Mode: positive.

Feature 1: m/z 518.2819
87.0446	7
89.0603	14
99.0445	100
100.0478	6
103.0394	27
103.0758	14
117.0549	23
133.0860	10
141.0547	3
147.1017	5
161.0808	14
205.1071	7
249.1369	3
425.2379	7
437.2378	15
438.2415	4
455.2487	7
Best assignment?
Likely formula C21H40O13 ([M+NH4]+, ion C21H44NO13+). Confidence 0.94. It comes off at 2.5 min.
Annotated peaks: m/z 455.2487 C20H39O11+ loss of CH5NO2 | m/z 437.2378 C20H37O10+ loss of CH7NO3 | m/z 425.2379 C19H37O10+ loss of C2H7NO3 | m/z 205.1071 C9H17O5+ | m/z 161.0808 C7H13O4+ | m/z 147.1017 C7H15O3+ | m/z 133.0860 C6H13O3+ | m/z 117.0549 C5H9O3+ | m/z 103.0758 C5H11O2+ | m/z 103.0394 C4H7O3+ | m/z 99.0445 C5H7O2+ | m/z 89.0603 C4H9O2+ | m/z 87.0446 C4H7O2+

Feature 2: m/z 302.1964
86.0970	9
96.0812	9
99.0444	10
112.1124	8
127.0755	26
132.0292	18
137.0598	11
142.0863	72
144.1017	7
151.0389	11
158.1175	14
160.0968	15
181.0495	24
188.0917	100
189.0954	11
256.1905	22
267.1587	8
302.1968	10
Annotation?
Likely formula C15H27NO5 ([M+H]+, ion C15H28NO5+). Confidence 0.94. It comes off at 2.5 min.
Annotated peaks: m/z 302.1968 C15H28NO5+ precursor | m/z 267.1587 C15H23O4+ loss of H2O + NH3 | m/z 256.1905 C14H26NO3+ loss of CH2O2 | m/z 188.0917 C8H14NO4+ | m/z 160.0968 C7H14NO3+ | m/z 158.1175 C8H16NO2+ | m/z 151.0389 C8H7O3+ | m/z 144.1017 C7H14NO2+ | m/z 142.0863 C7H12NO2+ | m/z 137.0598 C8H9O2+ | m/z 132.0292 C4H6NO4+ | m/z 127.0755 C7H11O2+ | m/z 112.1124 C7H14N+ | m/z 99.0444 C5H7O2+ | m/z 96.0812 C6H10N+ | m/z 86.0970 C5H12N+

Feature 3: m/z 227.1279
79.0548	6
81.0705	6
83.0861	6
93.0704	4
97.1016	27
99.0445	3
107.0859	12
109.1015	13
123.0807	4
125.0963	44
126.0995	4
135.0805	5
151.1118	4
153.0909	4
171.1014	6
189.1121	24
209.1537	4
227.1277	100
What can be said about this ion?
Composition C12H19O4+; not identified further. Confidence 1.00. It comes off at 2.7 min.
Annotated peaks: m/z 227.1277 C12H19O4+ precursor | m/z 189.1121 C9H17O4+ loss of C3H2 | m/z 171.1014 C9H15O3+ loss of C3H4O | m/z 153.0909 C9H13O2+ loss of C3H6O2 | m/z 151.1118 C10H15O+ loss of C2H4O3 | m/z 135.0805 C9H11O+ loss of C3H8O3 | m/z 125.0963 C8H13O+ | m/z 123.0807 C8H11O+ | m/z 109.1015 C8H13+ | m/z 107.0859 C8H11+ | m/z 99.0445 C5H7O2+ | m/z 97.1016 C7H13+ | m/z 93.0704 C7H9+ | m/z 83.0861 C6H11+ | m/z 81.0705 C6H9+ | m/z 79.0548 C6H7+

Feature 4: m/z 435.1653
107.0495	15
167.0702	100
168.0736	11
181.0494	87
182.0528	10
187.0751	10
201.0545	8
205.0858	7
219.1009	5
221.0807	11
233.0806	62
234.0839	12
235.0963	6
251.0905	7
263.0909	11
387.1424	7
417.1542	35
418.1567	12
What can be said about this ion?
Likely formula C22H26O9 ([M+H]+, ion C22H27O9+). Likely class: Furanoid lignans. Confidence 0.99. It comes off at 2.5 min.
Structure candidates for C22H26O9 [M+H]+, most likely first: 0.45 Ciwujiatone, COc1cc(C(=O)C2COC(c3cc(OC)c(O)c(OC)c3)C2CO)cc(OC)c1O | 0.03 COc1cc(C2OCC3C2COC3(O)c2cc(OC)c(O)c(OC)c2)cc(OC)c1O (in silico) | 0.52 something else
Annotated peaks: m/z 417.1542 C22H25O8+ loss of H2O | m/z 387.1424 C21H23O7+ loss of CH4O2 | m/z 263.0909 C14H15O5+ | m/z 251.0905 C13H15O5+ | m/z 235.0963 C13H15O4+ | m/z 233.0806 C13H13O4+ | m/z 221.0807 C12H13O4+ | m/z 219.1009 C13H15O3+ | m/z 205.0858 C12H13O3+ | m/z 201.0545 C12H9O3+ | m/z 187.0751 C12H11O2+ | m/z 181.0494 C9H9O4+ | m/z 167.0702 C9H11O3+ | m/z 107.0495 C7H7O+

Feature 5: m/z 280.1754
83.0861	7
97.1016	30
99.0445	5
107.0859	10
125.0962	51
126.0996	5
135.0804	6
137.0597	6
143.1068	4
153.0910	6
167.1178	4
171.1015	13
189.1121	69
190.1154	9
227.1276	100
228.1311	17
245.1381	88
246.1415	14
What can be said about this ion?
Likely formula C12H22O6 ([M+NH4]+, ion C12H26NO6+). Confidence 0.99. It comes off at 2.7 min.
Annotated peaks: m/z 245.1381 C12H21O5+ loss of H2O + NH3 | m/z 227.1276 C12H19O4+ loss of 2 H2O + NH3 | m/z 189.1121 C9H17O4+ loss of C3H9NO2 | m/z 171.1015 C9H15O3+ | m/z 153.0910 C9H13O2+ | m/z 143.1068 C8H15O2+ | m/z 137.0597 C8H9O2+ | m/z 135.0804 C9H11O+ | m/z 125.0962 C8H13O+ | m/z 107.0859 C8H11+ | m/z 99.0445 C5H7O2+ | m/z 97.1016 C7H13+ | m/z 83.0861 C6H11+

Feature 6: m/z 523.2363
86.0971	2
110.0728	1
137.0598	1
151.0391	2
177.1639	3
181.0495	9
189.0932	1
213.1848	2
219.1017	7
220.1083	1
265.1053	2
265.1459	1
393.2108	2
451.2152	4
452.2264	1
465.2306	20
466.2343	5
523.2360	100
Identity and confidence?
Unknown. It comes off at 2.5 min.

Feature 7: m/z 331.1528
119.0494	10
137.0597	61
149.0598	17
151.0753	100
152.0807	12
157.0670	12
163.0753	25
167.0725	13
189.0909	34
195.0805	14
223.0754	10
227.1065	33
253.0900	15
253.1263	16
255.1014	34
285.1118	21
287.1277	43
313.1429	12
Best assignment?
Likely formula C19H22O5 ([M+H]+, ion C19H23O5+). Confidence 0.97. It comes off at 2.5 min.
Annotated peaks: m/z 313.1429 C19H21O4+ loss of H2O | m/z 287.1277 C17H19O4+ loss of C2H4O | m/z 285.1118 C17H17O4+ loss of C2H6O | m/z 255.1014 C16H15O3+ loss of C3H8O2 | m/z 227.1065 C15H15O2+ | m/z 195.0805 C14H11O+ | m/z 189.0909 C12H13O2+ | m/z 163.0753 C10H11O2+ | m/z 151.0753 C9H11O2+ | m/z 149.0598 C9H9O2+ | m/z 137.0597 C8H9O2+ | m/z 119.0494 C8H7O+

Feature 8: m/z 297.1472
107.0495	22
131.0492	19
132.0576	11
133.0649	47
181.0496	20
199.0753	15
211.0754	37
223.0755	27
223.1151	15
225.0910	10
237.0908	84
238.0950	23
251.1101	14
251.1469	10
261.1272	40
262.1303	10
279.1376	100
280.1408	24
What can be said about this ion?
Likely formula C19H20O3 ([M+H]+, ion C19H21O3+). Confidence 0.98. It comes off at 2.5 min.
Annotated peaks: m/z 279.1376 C19H19O2+ loss of H2O | m/z 261.1272 C19H17O+ loss of 2 H2O | m/z 237.0908 C16H13O2+ loss of C3H8O | m/z 225.0910 C15H13O2+ loss of C4H8O | m/z 223.0755 C15H11O2+ loss of C4H10O | m/z 211.0754 C14H11O2+ loss of C5H10O | m/z 199.0753 C13H11O2+ loss of C6H10O | m/z 133.0649 C9H9O+ | m/z 132.0576 C9H8O+• | m/z 131.0492 C9H7O+ | m/z 107.0495 C7H7O+

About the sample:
Species: Homo sapiens
Instrument: Q Exactive
Preparation in this study: Swabs with prewashed 50% ethanol, data dependent MS/MS on a Q Exactive.
Extract: 50% ethanol swab
Material: skin or object surface swab
Study: MS Group 4 Person 4.1 through 4.4
